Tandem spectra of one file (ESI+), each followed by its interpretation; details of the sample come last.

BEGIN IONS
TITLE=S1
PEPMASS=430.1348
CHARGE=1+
231.0500 8 C9H11O7+
165.0548 32 C9H9O3+
159.0290 9 C6H7O5+
147.0442 100 C9H7O2+
145.0497 9 C6H9O4+
127.0393 26 C6H7O3+
123.0443 22 C7H7O2+
109.0288 16 C6H5O2+
105.0188 19 C3H5O4+
103.0548 7 C8H7+
99.0447 6 C5H7O2+
97.0290 20 C5H5O2+
87.0084 12 C3H3O3+
85.0291 33 C4H5O2+
81.0343 8 C5H5O+
73.0293 4
69.0344 8 C4H5O+
55.0189 3
END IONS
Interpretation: Likely formula C18H20O11 ([M+NH4]+, ion C18H24NO11+). Collision energy 27.5.
Ranked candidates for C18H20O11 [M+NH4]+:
  O=C(O)C=Cc1ccc(OC2OC(COC(=O)CC(=O)O)C(O)C(O)C2O)cc1 (in silico), p=19%
  none of these, p=81%

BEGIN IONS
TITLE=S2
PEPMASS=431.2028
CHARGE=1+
431.2026 18 C19H31N2O9+ precursor
413.1920 43 C19H29N2O8+ (loss of H2O)
251.1389 32 C13H19N2O3+
234.1131 5 C13H16NO3+
192.1020 5 C11H14NO2+
163.0390 100 C9H7O3+
145.0494 2
145.0280 3
115.0870 6 C5H11N2O+
114.0917 9 C6H12NO+
98.0605 5 C5H8NO+
97.0289 2
89.1081 4
85.0292 7 C4H5O2+
72.0815 8 C4H10N+
END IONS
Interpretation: Ion C19H31N2O9+; neutral C19H30N2O9, RDBE 6; structure open. Collision energy 27.5.

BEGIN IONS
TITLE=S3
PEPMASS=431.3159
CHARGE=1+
431.3138 25 C27H43O4+ precursor
273.2212 100 C19H29O+
255.2110 32 C19H27+
181.0498 4
173.1321 4 C13H17+
167.0702 14
161.1326 45 C12H17+
159.1171 5 C12H15+
147.1171 8 C11H15+
145.1014 5 C11H13+
133.1015 5 C10H13+
119.0858 3 C9H11+
107.0860 4 C8H11+
105.0704 10 C8H9+
97.0654 3 C6H9O+
95.0860 4 C7H11+
81.0708 3 C6H9+
END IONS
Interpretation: Level 3: related to the [M+H]+ ion of Tigogenin, CC1CCC2(OC1)OC1CC3C4CCC5CC(O)CCC5(C)C4CCC3(C)C1C2C, with +O -H2 (+13.9793 Da). Ion C27H43O4+, neutral C27H42O4. Probably CH2 oxidized to a carbonyl; the site is not known. The scaffold is a hypothesis. Collision energy 27.5.

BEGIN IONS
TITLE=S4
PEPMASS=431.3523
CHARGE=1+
431.3504 6 C28H47O3+ precursor
273.2212 100 C19H29O+
255.2107 32 C19H27+
173.1323 5 C13H17+
161.1326 57 C12H17+
159.1169 7 C12H15+
147.1166 9 C11H15+
145.1018 5 C11H13+
135.1175 5 C10H15+
121.1010 2
107.0858 7 C8H11+
93.0703 2
81.0705 5 C6H9+
79.0549 3
67.0549 3
END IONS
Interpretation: Likely formula C28H46O3 ([M+H]+, ion C28H47O3+). Collision energy 27.5.

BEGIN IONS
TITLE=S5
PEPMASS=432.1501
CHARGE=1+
253.0707 2
147.0441 100 C9H7O2+
119.0494 4 C8H7O+
85.0291 4 C4H5O2+
70.0659 2
END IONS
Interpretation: Likely formula C18H22O11 ([M+NH4]+, ion C18H26NO11+). Collision energy 27.5.

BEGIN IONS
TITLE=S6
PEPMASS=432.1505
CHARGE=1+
257.0806 19 C15H13O4+
233.0807 15 C13H13O4+
231.0497 23 C9H11O7+
191.0704 19 C11H11O3+
167.0704 14 C9H11O3+
159.0291 21 C6H7O5+
149.0597 19 C9H9O2+
145.0495 29 C6H9O4+
127.0391 78 C6H7O3+
121.0652 13 C8H9O+
109.0288 40 C6H5O2+
105.0188 54 C3H5O4+
99.0445 19 C5H7O2+
97.0289 52 C5H5O2+
87.0083 36 C3H3O3+
85.0291 100 C4H5O2+
81.0342 24 C5H5O+
69.0343 25 C4H5O+
END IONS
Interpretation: Likely formula C18H22O11 ([M+NH4]+, ion C18H26NO11+). Collision energy 27.5.

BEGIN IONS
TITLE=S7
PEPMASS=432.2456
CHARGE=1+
327.2026 63 C15H27N4O4+
299.2080 9 C14H27N4O3+
268.1650 10
228.1343 49 C10H18N3O3+
222.1606 6 C12H20N3O+
205.1184 15 C8H17N2O4+
200.1394 100 C9H18N3O2+
183.1130 37 C9H15N2O2+
173.1285 5 C8H17N2O2+
155.1179 33 C8H15N2O+
141.1023 22 C7H13N2O+
138.0915 9 C8H12NO+
88.0398 4 C3H6NO2+
87.0558 7 C3H7N2O+
86.0971 98 C5H12N+
72.0816 88 C4H10N+
70.0660 6 C4H8N+
55.0551 4 C4H7+
END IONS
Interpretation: Likely formula C18H33N5O7 ([M+H]+, ion C18H34N5O7+). Collision energy 27.5.

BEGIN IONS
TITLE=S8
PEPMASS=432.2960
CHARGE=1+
432.2961 100 C22H42NO7+ precursor
414.2817 20
288.1801 51 C14H26NO5+
252.1591 41
224.1648 11 C13H22NO2+
216.1593 6 C11H22NO3+
198.1492 17 C11H20NO2+
184.1330 17 C10H18NO2+
166.1228 4 C10H16NO+
149.0963 20 C10H13O+
146.0814 11 C6H12NO3+
128.0709 5 C6H10NO2+
126.0554 28 C6H8NO2+
121.1013 10 C9H13+
98.0606 63 C5H8NO+
87.0447 18 C4H7O2+
86.0608 31 C4H8NO+
81.0705 5 C6H9+
END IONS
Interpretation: Ion formula probably C22H42NO7+. Collision energy 27.5.

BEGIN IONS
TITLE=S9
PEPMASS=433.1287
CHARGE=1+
433.1284 100 C25H21O7+ precursor
401.1010 2
387.0866 25 C23H15O6+ (loss of C2H6O)
300.0634 2
298.0839 4 C17H14O5+•
283.0601 3 C16H11O5+
256.0735 1
121.0287 22 C7H5O2+
END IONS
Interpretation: Formula C25H20O7 ([M+H]+), rings plus double bonds: 16. No structure assigned. Collision energy 27.5.

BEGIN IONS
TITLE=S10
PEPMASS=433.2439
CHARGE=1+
415.2326 62 C21H35O8+ (loss of H2O)
397.2210 15
245.1385 79 C12H21O5+
227.1278 71 C12H19O4+
189.1120 46 C9H17O4+
171.1016 17 C9H15O3+
135.0805 14 C9H11O+
125.0963 100 C8H13O+
109.1017 8 C8H13+
107.0859 20 C8H11+
97.1017 75 C7H13+
83.0864 21 C6H11+
81.0705 10 C6H9+
79.0549 10 C6H7+
69.0708 5 C5H9+
69.0343 9 C4H5O+
67.0552 15 C5H7+
55.0551 20 C4H7+
END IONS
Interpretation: Ion formula probably C21H37O9+. Collision energy 27.5.

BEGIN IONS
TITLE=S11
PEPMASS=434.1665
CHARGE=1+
390.2384 9
331.1648 8
272.1129 100 C12H18NO6+
254.1026 7 C12H16NO5+
236.0924 5 C12H14NO4+
218.0813 28 C12H12NO3+
200.0704 9 C12H10NO2+
172.0755 6 C11H10NO+
150.0551 24 C8H8NO2+
138.0553 6 C7H8NO2+
134.0602 5 C8H8NO+
132.0446 34 C8H6NO+
122.0606 6 C7H8NO+
120.0447 13 C7H6NO+
117.0550 7 C5H9O3+
99.0447 8 C5H7O2+
95.0609 7
81.0343 6 C5H5O+
END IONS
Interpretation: Likely formula C18H27NO11 ([M+H]+, ion C18H28NO11+). Collision energy 27.5.
Ranked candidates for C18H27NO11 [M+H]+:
  O=C(O)c1ccccc1NCC(O)C(OC1OC(CO)C(O)C(O)C1O)C(O)CO (in silico), p=11%
  O=C(O)c1ccccc1NCC(O)C(O)C(O)COC1OC(CO)C(O)C(O)C1O (in silico), p=6%
  O=C(O)c1ccccc1NCC(O)C(O)C(CO)OC1OC(CO)C(O)C(O)C1O (in silico), p=3%
  none of these, p=80%

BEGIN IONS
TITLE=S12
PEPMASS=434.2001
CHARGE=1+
434.2004 91 C23H32NO5S+ precursor
345.1519 100 C20H25O3S+ (loss of C3H7NO2)
295.1688 16 C20H23O2+
283.1679 7
283.0971 14 C17H15O4+
278.1663 14 C20H22O+•
243.1382 13 C16H19O2+
241.1220 7 C16H17O2+
225.1277 15 C16H17O+
215.1429 15 C15H19O+
201.0913 46 C13H13O2+
183.0809 15 C13H11O+
175.1122 12 C12H15O+
173.0965 7 C12H13O+
159.0800 12 C11H11O+
149.0964 13 C10H13O+
122.0274 45 C3H8NO2S+
88.0399 12 C3H6NO2+
END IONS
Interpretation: Ion formula probably C23H32NO5S+. Collision energy 27.5.

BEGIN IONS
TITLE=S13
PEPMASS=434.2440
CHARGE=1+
434.2449 64 C26H32N3O3+ precursor
403.2018 34 C25H27N2O3+ (loss of CH5N)
377.1860 36 C23H25N2O3+ (loss of C3H7N)
238.1226 47 C16H16NO+
226.1225 16 C15H16NO+
212.1070 100 C14H14NO+
210.1277 43 C15H16N+
198.1284 7 C14H16N+
197.0837 37 C13H11NO+•
195.1044 14 C14H13N+•
184.1120 19 C13H14N+
182.0964 19 C13H12N+
181.0888 9
158.0963 7 C11H12N+
157.0883 6
145.0885 8
144.0809 9 C10H10N+
58.0662 8 C3H8N+
END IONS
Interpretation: Likely formula C26H31N3O3 ([M+H]+, ion C26H32N3O3+). Collision energy 27.5.
Ranked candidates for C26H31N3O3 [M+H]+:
  CC(=CCC12CCN(C)C1N(C)c1ccccc12)C(=O)NC(Cc1ccccc1)C(=O)O (in silico), p=19%
  none of these, p=81%

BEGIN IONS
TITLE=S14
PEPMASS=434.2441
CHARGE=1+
434.2441 100 C26H32N3O3+ precursor
269.1647 4
224.1067 3
188.1308 22 C12H16N2+•
187.1232 10 C12H15N2+
171.1046 14 C12H13N+•
170.0965 81 C12H12N+
145.0885 6
144.0809 92 C10H10N+
END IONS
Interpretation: Ion formula C26H32N3O3+; adduct and structure open. Collision energy 27.5.

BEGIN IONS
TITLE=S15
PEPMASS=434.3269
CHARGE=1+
434.3267 38 C26H44NO4+ precursor
416.3181 2
306.2064 43 C18H28NO3+
288.1957 17 C18H26NO2+
105.0704 100 C8H9+
END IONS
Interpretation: Likely formula C26H43NO4 ([M+H]+, ion C26H44NO4+). Collision energy 27.5.

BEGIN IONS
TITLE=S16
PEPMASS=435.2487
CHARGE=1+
435.2507 100 C23H35N2O6+ precursor
417.1552 6
404.2068 23 C22H30NO6+ (loss of CH5N)
242.1540 52 C16H20NO+
233.0815 7 C13H13O4+
224.1435 44 C16H18N+
212.1435 13 C15H18N+
198.1279 48 C14H16N+
196.1123 12 C14H14N+
183.1051 7 C13H13N+•
182.0966 11 C13H12N+
181.0497 11 C9H9O4+
167.0708 8 C9H11O3+
159.1042 16 C11H13N+•
158.0963 12 C11H12N+
144.0810 15 C10H10N+
85.0292 11 C4H5O2+
69.0344 6 C4H5O+
END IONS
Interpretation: Likely formula C23H34N2O6 ([M+H]+, ion C23H35N2O6+). Collision energy 27.5.
Ranked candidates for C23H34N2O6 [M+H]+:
  CC(=CCC12CCN(C)C1N(C)c1ccccc12)COC1OC(CO)C(O)C(O)C1O (in silico), p=12%
  none of these, p=88%

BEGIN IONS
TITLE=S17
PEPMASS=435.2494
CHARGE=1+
435.2494 100 C23H35N2O6+ precursor
404.2066 22 C22H30NO6+ (loss of CH5N)
242.1539 65 C16H20NO+
224.1434 38 C16H18N+
216.1383 9 C14H18NO+
212.1433 12 C15H18N+
198.1278 56 C14H16N+
196.1121 12 C14H14N+
184.1122 10 C13H14N+
183.1043 10 C13H13N+•
182.0965 12 C13H12N+
170.0966 6 C12H12N+
158.0965 15 C11H12N+
144.0809 24 C10H10N+
132.0810 7 C9H10N+
97.0290 5 C5H5O2+
85.0291 13 C4H5O2+
69.0343 7 C4H5O+
END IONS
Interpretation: Likely formula C23H34N2O6 ([M+H]+, ion C23H35N2O6+). Collision energy 27.5.
Ranked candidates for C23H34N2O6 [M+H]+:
  CC(=CCC12CCN(C)C1N(C)c1ccccc12)COC1OC(CO)C(O)C(O)C1O (in silico), p=12%
  none of these, p=88%

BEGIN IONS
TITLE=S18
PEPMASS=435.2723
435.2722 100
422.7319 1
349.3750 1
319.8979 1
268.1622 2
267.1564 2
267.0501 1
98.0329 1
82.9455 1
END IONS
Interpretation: Unassigned. Collision energy 27.5.

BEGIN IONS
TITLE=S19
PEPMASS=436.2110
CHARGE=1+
436.2122 88 C18H34N3O7S+ precursor
361.1801 29 C16H29N2O5S+ (loss of C2H5NO2)
307.1686 79 C13H27N2O4S+
290.1414 54
289.1584 19 C13H25N2O3S+
187.1153 20 C10H19OS+
162.0220 82 C5H8NO3S+
161.0994 47 C8H17OS+
159.0838 27 C8H15OS+
144.0113 26 C5H6NO2S+
143.0890 34 C8H15S+
130.0500 62 C5H8NO3+
129.0658 22 C5H9N2O2+
116.0167 41 C4H6NOS+
112.0398 19 C5H6NO2+
87.0269 31 C4H7S+
84.0451 42 C4H6NO+
69.0707 100 C5H9+
END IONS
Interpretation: Likely formula C18H33N3O7S ([M+H]+, ion C18H34N3O7S+). Collision energy 27.5.

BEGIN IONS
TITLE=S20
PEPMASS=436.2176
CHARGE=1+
249.0604 31 C9H13O8+
231.0501 17 C9H11O7+
145.0498 14 C6H9O4+
137.1329 7 C10H17+
135.1167 9 C10H15+
127.0393 28 C6H7O3+
109.0289 9 C6H5O2+
107.0862 7 C8H11+
105.0188 45 C3H5O4+
97.0290 14 C5H5O2+
93.0705 8 C7H9+
87.0085 13 C3H3O3+
85.0291 30 C4H5O2+
83.0863 100 C6H11+
81.0708 8 C6H9+
71.0500 9 C4H7O+
69.0343 9 C4H5O+
55.0553 13 C4H7+
END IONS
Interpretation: Likely formula C19H30O10 ([M+NH4]+, ion C19H34NO10+). Collision energy 27.5.
Ranked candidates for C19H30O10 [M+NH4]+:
  CC(C)C1=C(OC2OC(COC(=O)CC(=O)O)C(O)C(O)C2O)CC(C)(O)CC1, p=15%
  CC(C)C1=CC(OC2OC(COC(=O)CC(=O)O)C(O)C(O)C2O)C(C)(O)CC1, p=15%
  none of these, p=70%

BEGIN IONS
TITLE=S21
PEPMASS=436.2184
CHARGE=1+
249.0606 3
181.0496 3
153.1275 100 C10H17O+
145.0494 3
135.1170 32 C10H15+
127.0393 9 C6H7O3+
109.1017 5 C8H13+
107.0860 10 C8H11+
105.0186 8 C3H5O4+
97.0290 6 C5H5O2+
93.0705 11 C7H9+
87.0081 5 C3H3O3+
85.0291 11 C4H5O2+
83.0863 4
81.0706 16 C6H9+
73.0654 3
71.0500 14 C4H7O+
69.0342 3
END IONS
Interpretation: Likely formula C19H30O10 ([M+NH4]+, ion C19H34NO10+). Collision energy 27.5.

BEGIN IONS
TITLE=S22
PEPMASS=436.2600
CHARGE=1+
436.2605 12 C26H34N3O3+ precursor
316.2021 100 C18H26N3O2+
218.1415 58 C13H18N2O+•
217.1336 5 C13H17N2O+
187.0993 46 C12H13NO+•
186.0915 92 C12H12NO+
164.0705 3
160.0757 30 C10H10NO+
END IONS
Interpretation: Ion formula probably C26H34N3O3+. Collision energy 27.5.

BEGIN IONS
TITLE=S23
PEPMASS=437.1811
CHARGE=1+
225.0765 9 C11H13O5+
211.0965 100 C11H15O4+
208.0724 6
205.0859 5 C12H13O3+
193.0861 88 C11H13O3+
181.0499 11 C9H9O4+
180.0782 3
179.0710 3
167.0703 14 C9H11O3+
165.0913 19 C10H13O2+
165.0544 4
161.0599 4 C10H9O2+
151.0757 7 C9H11O2+
150.0677 12 C9H10O2+•
137.0596 9 C8H9O2+
133.0650 20 C9H9O+
118.0415 4
105.0704 17 C8H9+
END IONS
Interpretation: Likely formula C22H28O9 ([M+H]+, ion C22H29O9+). Collision energy 27.5.

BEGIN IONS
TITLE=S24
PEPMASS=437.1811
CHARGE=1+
211.0968 7 C11H15O4+
193.0862 4 C11H13O3+
167.0704 100 C9H11O3+
END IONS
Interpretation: Likely formula C22H28O9 ([M+H]+, ion C22H29O9+). Collision energy 27.5.

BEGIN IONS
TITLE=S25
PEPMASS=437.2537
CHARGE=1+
177.0547 100 C10H9O3+
149.0600 2
145.0286 40 C9H5O2+
117.0339 4
END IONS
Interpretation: Ion formula probably C24H37O7+. Collision energy 27.5.

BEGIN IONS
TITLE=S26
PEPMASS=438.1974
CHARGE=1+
403.1607 8 C18H27O10+ (loss of H2O + NH3)
385.1501 10 C18H25O9+ (loss of 2 H2O + NH3)
231.0493 7
173.1174 37 C9H17O3+
155.1068 100 C9H15O2+
137.0963 66 C9H13O+
127.0393 20 C6H7O3+
109.1017 73 C8H13+
109.0290 12 C6H5O2+
105.0189 9 C3H5O4+
99.0446 8 C5H7O2+
97.0291 8 C5H5O2+
95.0862 14 C7H11+
87.0085 8 C3H3O3+
85.0292 19 C4H5O2+
81.0707 10 C6H9+
70.0660 16
67.0551 7 C5H7+
END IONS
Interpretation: Likely formula C18H28O11 ([M+NH4]+, ion C18H32NO11+). Collision energy 27.5.

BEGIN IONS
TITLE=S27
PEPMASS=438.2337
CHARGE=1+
173.1537 81 C10H21O2+
155.1428 3
145.0501 3
129.1273 11 C8H17O+
127.0393 13 C6H7O3+
109.0288 7 C6H5O2+
105.0187 8 C3H5O4+
99.0810 100 C6H11O+
99.0447 2
97.0292 12 C5H5O2+
87.0082 6 C3H3O3+
85.0291 22 C4H5O2+
81.0342 5 C5H5O+
71.0864 47 C5H11+
69.0706 3
69.0342 5 C4H5O+
END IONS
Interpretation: Likely formula C19H32O10 ([M+NH4]+, ion C19H36NO10+). Collision energy 27.5.

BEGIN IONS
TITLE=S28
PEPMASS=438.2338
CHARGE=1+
438.2300 10 C19H36NO10+ precursor
295.1025 9 C11H19O9+
259.0807 8
223.0598 5 C11H11O5+
163.0602 4 C6H11O5+
145.0497 10 C6H9O4+
133.0498 5 C5H9O4+
127.0391 12 C6H7O3+
115.0394 24 C5H7O3+
109.1016 100 C8H13+
97.0290 34 C5H5O2+
85.0291 32 C4H5O2+
81.0708 8 C6H9+
73.0292 45 C3H5O2+
69.0344 17 C4H5O+
67.0551 63 C5H7+
61.0294 8 C2H5O2+
57.0345 17 C3H5O+
END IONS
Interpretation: Likely formula C19H32O10 ([M+NH4]+, ion C19H36NO10+). Collision energy 27.5.
Ranked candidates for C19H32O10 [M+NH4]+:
  C=CC(CCC=CC)OC1OC(COC2OCC(O)C(O)C2O)C(O)C(O)C1O (in silico), p=13%
  none of these, p=87%

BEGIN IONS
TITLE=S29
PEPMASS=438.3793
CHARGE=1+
438.3773 5 C23H52NO6+ precursor
421.3525 100 C23H49O6+ (loss of NH3)
239.1490 20 C10H23O6+
177.1120 5
133.0861 24
89.0603 66
85.1019 21 C6H13+
71.0864 41 C5H11+
69.0706 4 C5H9+
57.0709 39 C4H9+
END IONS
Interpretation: Likely formula C23H48O6 ([M+NH4]+, ion C23H52NO6+). Collision energy 27.5.
Ranked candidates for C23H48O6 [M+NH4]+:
  2-[2-[2-[2-(2-tridecoxyethoxy)ethoxy]ethoxy]ethoxy]ethanol, CCCCCCCCCCCCCOCCOCCOCCOCCOCCO, p=30%
  none of these, p=70%

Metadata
Species named by the depositors: Selaginella moellendorffii
MS platform: Q Exactive
Title: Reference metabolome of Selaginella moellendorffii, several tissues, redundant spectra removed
